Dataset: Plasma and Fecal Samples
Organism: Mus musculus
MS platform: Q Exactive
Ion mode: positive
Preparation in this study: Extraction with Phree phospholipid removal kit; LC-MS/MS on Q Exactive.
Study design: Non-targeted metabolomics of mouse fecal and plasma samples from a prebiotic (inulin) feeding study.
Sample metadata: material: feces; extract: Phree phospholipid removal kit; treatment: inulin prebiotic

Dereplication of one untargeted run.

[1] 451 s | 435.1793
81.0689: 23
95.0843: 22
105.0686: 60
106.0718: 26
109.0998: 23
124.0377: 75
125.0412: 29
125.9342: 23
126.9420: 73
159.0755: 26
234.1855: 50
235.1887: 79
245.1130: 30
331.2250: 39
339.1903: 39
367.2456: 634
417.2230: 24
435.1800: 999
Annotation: Unassigned.

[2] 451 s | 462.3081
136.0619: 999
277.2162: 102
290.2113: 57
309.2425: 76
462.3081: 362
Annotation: No confident match or formula.

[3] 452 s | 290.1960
83.0496: 33 C5H7O+
109.1015: 84 C8H13+ (C6H15NO5 lost)
111.0443: 220 C6H7O2+ (C8H21NO3 lost)
111.0807: 42 C7H11O+ (C7H17NO4 lost)
115.0392: 35
121.1014: 38 C9H13+ (C5H15NO5 lost)
135.1169: 73 C10H15+ (C4H13NO5 lost)
145.1011: 57 C11H13+ (C3H15NO5 lost)
147.1168: 40 C11H15+ (C3H13NO5 lost)
149.0961: 31 C10H13O+ (C4H15NO4 lost)
153.1273: 179 C10H17O+ (C4H11NO4 lost)
163.1117: 330 C11H15O+ (C3H13NO4 lost)
173.0961: 79 C12H13O+ (C2H15NO4 lost)
181.1222: 431 C11H17O2+ (C3H11NO3 lost)
191.1066: 573 C12H15O2+ (C2H13NO3 lost)
209.1171: 342 C12H17O3+ (C2H11NO2 lost)
227.1277: 999 C12H19O4+ (C2H9NO lost)
241.1432: 497
Annotation: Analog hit: 4-Oxododecanedioic acid | O=C(O)CCCCCCCC(=O)CCC(=O)O | [M+NH4]+ | delta +28.0313 | +C2H4. Formula C14H24O5, [M+NH4]+. The formula is firmer than the structure.

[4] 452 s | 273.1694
79.0547: 30
81.0705: 45 C6H9+ (C8H16O5 lost)
83.0497: 88 C5H7O+ (C9H18O4 lost)
93.0704: 58 C7H9+ (C7H16O5 lost)
97.0653: 38
107.0859: 46 C8H11+ (C6H14O5 lost)
109.1015: 127 C8H13+ (C6H12O5 lost)
111.0444: 450 C6H7O2+ (C8H18O3 lost)
111.0807: 112 C7H11O+ (C7H14O4 lost)
115.0392: 58 C5H7O3+ (C9H18O2 lost)
119.0856: 43 C9H11+ (C5H14O5 lost)
121.1014: 84 C9H13+ (C5H12O5 lost)
131.0856: 46 C10H11+ (C4H14O5 lost)
135.1169: 164 C10H15+ (C4H10O5 lost)
145.1012: 125 C11H13+ (C3H12O5 lost)
147.1169: 65 C11H15+ (C3H10O5 lost)
149.0961: 57 C10H13O+ (C4H12O4 lost)
153.1274: 374 C10H17O+ (C4H8O4 lost)
163.1117: 559 C11H15O+ (C3H10O4 lost)
173.0961: 129 C12H13O+ (C2H12O4 lost)
181.1222: 700 C11H17O2+ (C3H8O3 lost)
191.1066: 735 C12H15O2+ (C2H10O3 lost)
209.1172: 320 C12H17O3+ (C2H8O2 lost)
227.1277: 999 C12H19O4+ (C2H6O lost)
241.1432: 122 C13H21O4+ (CH4O lost)
Annotation: C14H25O5+; most likely C14H24O5 as [M+H]+. No structure assigned.

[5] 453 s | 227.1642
79.0548: 260 C6H7+ (C7H16O3 lost)
81.0705: 999 C6H9+ (C7H14O3 lost)
83.0497: 132 C5H7O+ (C8H16O2 lost)
83.0861: 227 C6H11+ (C7H12O3 lost)
85.0653: 80 C5H9O+ (C8H14O2 lost)
91.0547: 221 C7H7+ (C6H16O3 lost)
93.0704: 737 C7H9+ (C6H14O3 lost)
95.0496: 65 C6H7O+ (C7H16O2 lost)
95.0860: 374 C7H11+ (C6H12O3 lost)
97.0652: 195 C6H9O+ (C7H14O2 lost)
105.0702: 78 C8H9+ (C5H14O3 lost)
107.0859: 416 C8H11+ (C5H12O3 lost)
109.1015: 76 C8H13+ (C5H10O3 lost)
111.0444: 126 C6H7O2+ (C7H16O lost)
111.0807: 167 C7H11O+ (C6H12O2 lost)
117.0701: 201 C9H9+ (C4H14O3 lost)
121.1014: 260 C9H13+ (C4H10O3 lost)
131.0856: 206 C10H11+ (C3H12O3 lost)
133.1012: 330 C10H13+ (C3H10O3 lost)
135.1169: 485 C10H15+ (C3H8O3 lost)
149.1325: 839 C11H17+ (C2H6O3 lost)
153.1274: 237 C10H17O+ (C3H6O2 lost)
159.1168: 507 C12H15+ (CH8O3 lost)
163.1117: 130 C11H15O+ (C2H8O2 lost)
177.1274: 233 C12H17O+ (CH6O2 lost)
181.1222: 150 C11H17O2+ (C2H6O lost)
191.1066: 64
195.1379: 303 C12H19O2+ (CH4O lost)
Annotation: The ion is C13H23O3+.

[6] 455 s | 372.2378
97.1016: 188 C7H13+
107.0859: 119 C8H11+
116.1073: 91 C6H14NO+
125.0963: 296 C8H13O+
128.1071: 837 C7H14NO+
135.0806: 89 C9H11O+
142.1227: 214 C8H16NO+
152.1069: 100 C9H14NO+
153.0911: 147 C9H13O2+
170.1175: 354 C9H16NO2+
186.1853: 90 C11H24NO+ (C8H10O5 lost)
188.1281: 999 C9H18NO3+ (C10H16O3 lost)
196.1333: 165 C11H18NO2+ (C8H16O4 lost)
203.1278: 130 C10H19O4+ (C9H15NO2 lost)
206.1174: 81
214.1437: 124 C11H20NO3+ (C8H14O3 lost)
224.1281: 476 C12H18NO3+ (C7H16O3 lost)
225.1121: 96 C12H17O4+ (C7H17NO2 lost)
230.1752: 127 C12H24NO3+ (C7H10O3 lost)
274.1647: 283 C13H24NO5+ (C6H10O lost)
276.1957: 219 C17H26NO2+ (C2H8O4 lost)
294.2063: 623 C17H28NO3+ (C2H6O3 lost)
304.1906: 88 C18H26NO3+ (CH8O3 lost)
308.2219: 217 C18H30NO3+ (CH2O2 + H2O lost)
322.2012: 666 C18H28NO4+ (CH6O2 lost)
340.2117: 483 C18H30NO5+ (CH4O lost)
354.2272: 587 C19H32NO5+ (H2O lost)
372.2376: 122 C19H34NO6+ (precursor)
Annotation: C19H34NO6+; most likely C19H33NO6 as [M+H]+. No structure assigned.

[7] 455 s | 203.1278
79.0548: 74 C6H7+ (C4H12O4 lost)
81.0705: 55 C6H9+ (C4H10O4 lost)
83.0861: 195 C6H11+ (C4H8O4 lost)
93.0704: 71 C7H9+ (C3H10O4 lost)
97.1016: 769 C7H13+ (C3H6O4 lost)
107.0859: 301 C8H11+ (C2H8O4 lost)
125.0963: 999 C8H13O+ (C2H6O3 lost)
135.0805: 209 C9H11O+ (CH8O3 lost)
153.0910: 158 C9H13O2+ (CH6O2 lost)
157.1223: 65 C9H17O2+ (CH2O2 lost)
171.1015: 35
203.1277: 308 C10H19O4+ (precursor)
Annotation: The ion is C10H19O4+. May be an in-source fragment.

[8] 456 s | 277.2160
79.0549: 179 C6H7+ (C12H22O2 lost)
81.0705: 247 C6H9+ (C12H20O2 lost)
83.0862: 103 C6H11+ (C12H18O2 lost)
91.0547: 92 C7H7+ (C11H22O2 lost)
93.0704: 340 C7H9+ (C11H20O2 lost)
95.0861: 180 C7H11+ (C11H18O2 lost)
97.1017: 66 C7H13+ (C11H16O2 lost)
99.0809: 127 C6H11O+ (C12H18O lost)
105.0703: 97 C8H9+ (C10H20O2 lost)
107.0860: 231 C8H11+ (C10H18O2 lost)
109.1015: 112 C8H13+ (C10H16O2 lost)
119.0859: 117 C9H11+ (C9H18O2 lost)
121.1015: 187 C9H13+ (C9H16O2 lost)
133.1014: 107 C10H13+ (C8H16O2 lost)
135.1169: 217 C10H15+ (C8H14O2 lost)
145.1012: 78 C11H13+ (C7H16O2 lost)
147.1169: 110 C11H15+ (C7H14O2 lost)
149.1326: 127 C11H17+ (C7H12O2 lost)
151.1119: 85 C10H15O+ (C8H14O lost)
161.1325: 128 C12H17+ (C6H12O2 lost)
163.1118: 108 C11H15O+ (C7H14O lost)
163.1482: 74 C12H19+ (C6H10O2 lost)
171.1171: 59
175.1483: 62 C13H19+ (C5H10O2 lost)
241.1951: 73 C18H25+ (2 H2O lost)
245.1570: 290
259.2056: 171 C18H27O+ (H2O lost)
277.2162: 999 C18H29O2+ (precursor)
Annotation: The ion is C18H29O2+.

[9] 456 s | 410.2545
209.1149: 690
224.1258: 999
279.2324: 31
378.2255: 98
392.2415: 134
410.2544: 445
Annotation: Unknown.

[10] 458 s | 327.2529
79.0548: 215 C6H7+
81.0705: 503 C6H9+
83.0862: 203 C6H11+
93.0704: 396 C7H9+
95.0861: 468 C7H11+
97.1017: 288 C7H13+
107.0859: 360 C8H11+
109.1016: 761 C8H13+
119.0858: 239 C9H11+
121.1015: 304 C9H13+
123.0807: 268 C8H11O+
125.0963: 374 C8H13O+
133.1013: 180 C10H13+ (C9H22O4 lost)
135.1170: 387 C10H15+ (C9H20O4 lost)
137.0963: 260 C9H13O+ (C10H22O3 lost)
139.1118: 259 C9H15O+ (C10H20O3 lost)
147.1170: 200 C11H15+ (C8H20O4 lost)
149.1325: 189 C11H17+ (C8H18O4 lost)
151.1117: 151 C10H15O+ (C9H20O3 lost)
155.1067: 272 C9H15O2+ (C10H20O2 lost)
161.1326: 151 C12H17+ (C7H18O4 lost)
173.1175: 622 C9H17O3+ (C10H18O lost)
187.1331: 131 C10H19O3+ (C9H16O lost)
249.2214: 158 C17H29O+ (C2H6O3 lost)
259.2057: 143 C18H27O+ (CH8O3 lost)
277.2160: 999 C18H29O2+ (CH6O2 lost)
295.2266: 310 C18H31O3+ (CH4O lost)
309.2422: 275 C19H33O3+ (H2O lost)
Annotation: C19H35O4+; most likely C19H34O4 as [M+H]+. No structure assigned.

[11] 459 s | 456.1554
206.0838: 45
263.0814: 999 C16H11N2O2+ (C10H11NO3 lost)
281.0920: 462 C16H13N2O3+ (C10H9NO2 lost)
309.0869: 660 C17H13N2O4+ (C9H9NO lost)
410.1499: 64 C25H20N3O3+ (CH2O2 lost)
456.1554: 386 C26H22N3O5+ (precursor)
Annotation: C26H22N3O5+; most likely C26H21N3O5 as [M+H]+. No structure assigned.
Ranked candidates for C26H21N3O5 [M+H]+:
- 21% O=C(NC(Cc1ccccc1)C(=O)O)c1cc2c([nH]c3ccccc32)c(-c2ccc(CO)o2)n1 (in silico)
- 79% none of these

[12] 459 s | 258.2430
81.0705: 36 C6H9+ (C9H23NO2 lost)
83.0498: 14
83.0861: 33 C6H11+ (C9H21NO2 lost)
85.1017: 15
86.0606: 30 C4H8NO+ (C11H24O lost)
95.0860: 51 C7H11+ (C8H21NO2 lost)
97.1017: 31 C7H13+ (C8H19NO2 lost)
109.1016: 45 C8H13+ (C7H19NO2 lost)
123.1171: 24 C9H15+ (C6H17NO2 lost)
135.1170: 15
198.2217: 33 C13H28N+ (C2H4O2 lost)
210.2214: 16
212.2373: 113 C14H30N+ (CH2O2 lost)
222.2216: 34 C15H28N+ (2 H2O lost)
228.2322: 429 C14H30NO+ (CH2O lost)
240.2322: 298 C15H30NO+ (H2O lost)
258.2428: 999 C15H32NO2+ (precursor)
Annotation: The ion is C15H32NO2+.

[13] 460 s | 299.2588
79.0549: 132 C6H7+
81.0705: 762 C6H9+
83.0862: 854 C6H11+
93.0704: 261 C7H9+
95.0861: 741 C7H11+
97.0653: 141 C6H9O+
97.1017: 999 C7H13+
105.0703: 162 C8H9+ (C10H26O3 lost)
107.0859: 312 C8H11+ (C10H24O3 lost)
109.1016: 469 C8H13+ (C10H22O3 lost)
111.1172: 407 C8H15+ (C10H20O3 lost)
119.0858: 228 C9H11+ (C9H24O3 lost)
121.1015: 433 C9H13+ (C9H22O3 lost)
123.1171: 245 C9H15+ (C9H20O3 lost)
133.1013: 325 C10H13+ (C8H22O3 lost)
135.1170: 340 C10H15+ (C8H20O3 lost)
147.1169: 279 C11H15+ (C7H20O3 lost)
149.1326: 322 C11H17+ (C7H18O3 lost)
151.1118: 137 C10H15O+ (C8H20O2 lost)
161.1326: 263 C12H17+ (C6H18O3 lost)
163.1482: 235 C12H19+ (C6H16O3 lost)
165.1275: 128
175.1482: 219
189.1638: 147
245.2264: 362 C18H29+ (3 H2O lost)
258.2429: 512
263.2369: 398 C18H31O+ (2 H2O lost)
281.2489: 162 C18H33O2+ (H2O lost)
Annotation: The ion is C18H35O3+.

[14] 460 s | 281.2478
79.0548: 154 C6H7+
81.0705: 695 C6H9+
83.0861: 942 C6H11+ (C12H22O2 lost)
93.0704: 302 C7H9+ (C11H24O2 lost)
95.0860: 747 C7H11+ (C11H22O2 lost)
97.1017: 999 C7H13+ (C11H20O2 lost)
105.0702: 184 C8H9+ (C10H24O2 lost)
107.0859: 330 C8H11+ (C10H22O2 lost)
109.1015: 511 C8H13+ (C10H20O2 lost)
111.1171: 414 C8H15+ (C10H18O2 lost)
119.0858: 304 C9H11+ (C9H22O2 lost)
121.1014: 490 C9H13+ (C9H20O2 lost)
123.1171: 253 C9H15+ (C9H18O2 lost)
133.1013: 398 C10H13+ (C8H20O2 lost)
135.1169: 385 C10H15+ (C8H18O2 lost)
137.0962: 185 C9H13O+ (C9H20O lost)
147.1168: 345 C11H15+ (C7H18O2 lost)
149.1326: 322 C11H17+ (C7H16O2 lost)
151.1118: 194 C10H15O+ (C8H18O lost)
161.1324: 305
163.1482: 223 C12H19+ (C6H14O2 lost)
165.1275: 165 C11H17O+ (C7H16O lost)
175.1483: 238
189.1639: 150
245.2263: 546 C18H29+ (2 H2O lost)
249.1849: 163
263.2368: 477 C18H31O+ (H2O lost)
281.2461: 351 C18H33O2+ (precursor)
Annotation: The ion is C18H33O2+. Class: Fatty Acyls. Possibly an in-source product of 13.

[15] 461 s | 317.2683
81.0705: 590 C6H9+
83.0862: 890 C6H11+
93.0704: 266 C7H9+
95.0860: 649 C7H11+
97.1017: 999 C7H13+
107.0860: 315 C8H11+
109.1016: 468 C8H13+
111.1172: 446 C8H15+
119.0858: 258 C9H11+ (C9H26O4 lost)
121.1015: 541 C9H13+ (C9H24O4 lost)
123.1171: 229 C9H15+ (C9H22O4 lost)
133.1013: 341 C10H13+ (C8H24O4 lost)
135.1169: 373 C10H15+ (C8H22O4 lost)
137.0963: 168 C9H13O+ (C9H24O3 lost)
147.1169: 317 C11H15+ (C7H22O4 lost)
149.1327: 332 C11H17+ (C7H20O4 lost)
151.1120: 217 C10H15O+ (C8H22O3 lost)
161.1325: 304 C12H17+ (C6H20O4 lost)
163.1482: 240 C12H19+ (C6H18O4 lost)
165.1275: 184 C11H17O+ (C7H20O3 lost)
175.1481: 230
245.2264: 560 C18H29+ (H8O4 lost)
249.1850: 477
263.2365: 695 C18H31O+ (3 H2O lost)
281.2111: 178
281.2472: 386 C18H33O2+ (2 H2O lost)
281.2692: 256
299.2011: 167
Annotation: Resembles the [M+H]+ spectrum of 8-hydroxy-8-(3-octyloxiran-2-yl)octanoic acid (CCCCCCCCC1OC1C(O)CCCCCCC(=O)O, m/z 315.2530); the precursor differs by +H2. Likely C18H36O4, observed as [M+H]+. The formula is firmer than the structure.

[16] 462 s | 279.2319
79.0548: 131 C6H7+
81.0705: 912 C6H9+ (C12H22O2 lost)
83.0861: 84 C6H11+ (C12H20O2 lost)
93.0704: 196 C7H9+ (C11H22O2 lost)
95.0861: 999 C7H11+ (C11H20O2 lost)
97.1018: 70 C7H13+ (C11H18O2 lost)
105.0704: 68 C8H9+ (C10H22O2 lost)
107.0860: 170 C8H11+ (C10H20O2 lost)
109.1016: 419 C8H13+ (C10H18O2 lost)
119.0859: 112 C9H11+ (C9H20O2 lost)
121.1016: 199 C9H13+ (C9H18O2 lost)
123.1172: 236 C9H15+ (C9H16O2 lost)
131.0857: 84 C10H11+ (C8H20O2 lost)
133.1012: 113 C10H13+ (C8H18O2 lost)
135.1171: 142 C10H15+ (C8H16O2 lost)
137.1324: 164 C10H17+ (C8H14O2 lost)
147.1171: 88 C11H15+ (C7H16O2 lost)
149.0237: 109
149.0965: 94 C10H13O+ (C8H18O lost)
149.1327: 92 C11H17+ (C7H14O2 lost)
151.1119: 68 C10H15O+ (C8H16O lost)
159.1169: 91
163.1119: 79 C11H15O+ (C7H16O lost)
173.1329: 133
219.0568: 140
243.2108: 68 C18H27+ (2 H2O lost)
261.2214: 142 C18H29O+ (H2O lost)
279.2315: 672 C18H31O2+ (precursor)
Annotation: The ion is C18H31O2+. Class: Fatty Acyls.

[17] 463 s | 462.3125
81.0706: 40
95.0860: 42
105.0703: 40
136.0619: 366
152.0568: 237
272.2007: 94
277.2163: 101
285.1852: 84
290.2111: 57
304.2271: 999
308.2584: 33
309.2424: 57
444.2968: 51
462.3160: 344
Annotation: No confident match or formula.

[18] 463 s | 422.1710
206.0837: 40
263.0814: 999 C16H11N2O2+ (C7H13NO3 lost)
281.0919: 509 C16H13N2O3+ (C7H11NO2 lost)
309.0868: 776 C17H13N2O4+ (C6H11NO lost)
376.1653: 171 C22H22N3O3+ (CH2O2 lost)
404.1606: 51 C23H22N3O4+ (H2O lost)
422.1708: 527 C23H24N3O5+ (precursor)
Annotation: C23H24N3O5+; most likely C23H23N3O5 as [M+H]+. No structure assigned.
Ranked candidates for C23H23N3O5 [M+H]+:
- 11% CC(C)CC(NC(=O)c1cc2c([nH]c3ccccc32)c(-c2ccc(CO)o2)n1)C(=O)O (in silico)
- 8% CCC(C)C(NC(=O)c1cc2c([nH]c3ccccc32)c(-c2ccc(CO)o2)n1)C(=O)O (in silico)
- 81% none of these

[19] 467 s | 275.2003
81.0705: 159 C6H9+ (C12H18O2 lost)
93.0705: 190 C7H9+ (C11H18O2 lost)
95.0860: 261 C7H11+ (C11H16O2 lost)
105.0704: 300 C8H9+ (C10H18O2 lost)
107.0859: 277 C8H11+ (C10H16O2 lost)
109.0652: 163 C7H9O+ (C11H18O lost)
109.1017: 208 C8H13+ (C10H14O2 lost)
111.0808: 171 C7H11O+ (C11H16O lost)
119.0859: 436 C9H11+ (C9H16O2 lost)
121.1014: 369 C9H13+ (C9H14O2 lost)
131.0857: 338 C10H11+ (C8H16O2 lost)
133.1013: 373 C10H13+ (C8H14O2 lost)
135.0806: 415 C9H11O+ (C9H16O lost)
143.0857: 193 C11H11+ (C7H16O2 lost)
145.1013: 379 C11H13+ (C7H14O2 lost)
147.1169: 223 C11H15+ (C7H12O2 lost)
149.0962: 172 C10H13O+ (C8H14O lost)
157.1012: 379 C12H13+ (C6H14O2 lost)
159.1169: 550 C12H15+ (C6H12O2 lost)
171.1169: 192 C13H15+ (C5H12O2 lost)
173.1326: 999 C13H17+ (C5H10O2 lost)
175.1117: 156 C12H15O+ (C6H12O lost)
177.1277: 169 C12H17O+ (C6H10O lost)
183.1170: 208
199.1481: 267 C15H19+ (C3H8O2 lost)
201.1275: 177 C14H17O+ (C4H10O lost)
257.1898: 356 C18H25O+ (H2O lost)
275.2008: 931 C18H27O2+ (precursor)
Annotation: The ion is C18H27O2+. Class: Prenol lipids.

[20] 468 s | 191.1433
105.9634: 78
107.0496: 519 C7H7O+ (C6H12 lost)
121.0651: 230 C8H9O+ (C5H10 lost)
135.0806: 999 C9H11O+ (C4H8 lost)
149.0963: 545 C10H13O+ (C3H6 lost)
191.1431: 133 C13H19O+ (precursor)
Annotation: The ion is C13H19O+.

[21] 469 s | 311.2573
79.0548: 196 C6H7+
81.0705: 981 C6H9+
83.0861: 187 C6H11+
85.1017: 287
93.0704: 352 C7H9+
95.0860: 996 C7H11+
97.1017: 179 C7H13+
99.0809: 209 C6H11O+
107.0859: 298 C8H11+
109.1015: 564 C8H13+
113.0965: 409 C7H13O+ (C12H22O2 lost)
121.1014: 441 C9H13+ (C10H22O3 lost)
123.1170: 313 C9H15+ (C10H20O3 lost)
131.0856: 188 C10H11+ (C9H24O3 lost)
133.1013: 345 C10H13+ (C9H22O3 lost)
135.1169: 246 C10H15+ (C9H20O3 lost)
137.1325: 181 C10H17+ (C9H18O3 lost)
139.1118: 235 C9H15O+ (C10H20O2 lost)
147.1169: 241 C11H15+ (C8H20O3 lost)
149.1326: 270 C11H17+ (C8H18O3 lost)
151.1118: 200 C10H15O+ (C9H20O2 lost)
159.1169: 181 C12H15+ (C7H20O3 lost)
173.1331: 176
243.2106: 259 C18H27+ (CH8O3 lost)
261.2212: 407 C18H29O+ (CH6O2 lost)
275.2004: 215
279.2317: 999 C18H31O2+ (CH4O lost)
293.2119: 429
Annotation: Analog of FA 18:2;O; mass difference +14.0157, +CH2. Likely C19H34O3, observed as [M+H]+. The link is tentative.

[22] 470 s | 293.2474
79.0549: 122 C6H7+
81.0705: 973 C6H9+
83.0861: 116 C6H11+
91.0546: 114 C7H7+
93.0704: 213 C7H9+
95.0497: 144 C6H7O+ (C13H26O lost)
95.0860: 999 C7H11+ (C12H22O2 lost)
99.0809: 115 C6H11O+ (C13H22O lost)
105.0703: 118 C8H9+ (C11H24O2 lost)
107.0859: 202 C8H11+ (C11H22O2 lost)
109.1015: 434 C8H13+ (C11H20O2 lost)
119.0858: 131 C9H11+ (C10H22O2 lost)
121.1014: 185 C9H13+ (C10H20O2 lost)
123.1171: 277 C9H15+ (C10H18O2 lost)
131.0856: 147 C10H11+ (C9H22O2 lost)
133.1013: 165 C10H13+ (C9H20O2 lost)
135.1169: 162 C10H15+ (C9H18O2 lost)
137.1327: 165 C10H17+ (C9H16O2 lost)
145.1012: 128 C11H13+ (C8H20O2 lost)
149.1326: 126 C11H17+ (C8H16O2 lost)
151.1118: 317 C10H15O+ (C9H18O lost)
159.1170: 153 C12H15+ (C7H18O2 lost)
163.1118: 193 C11H15O+ (C8H18O lost)
173.1324: 174
177.1275: 215 C12H17O+ (C7H16O lost)
243.2107: 123 C18H27+ (CH6O2 lost)
275.2005: 269
293.2465: 230 C19H33O2+ (precursor)
Annotation: The ion is C19H33O2+.
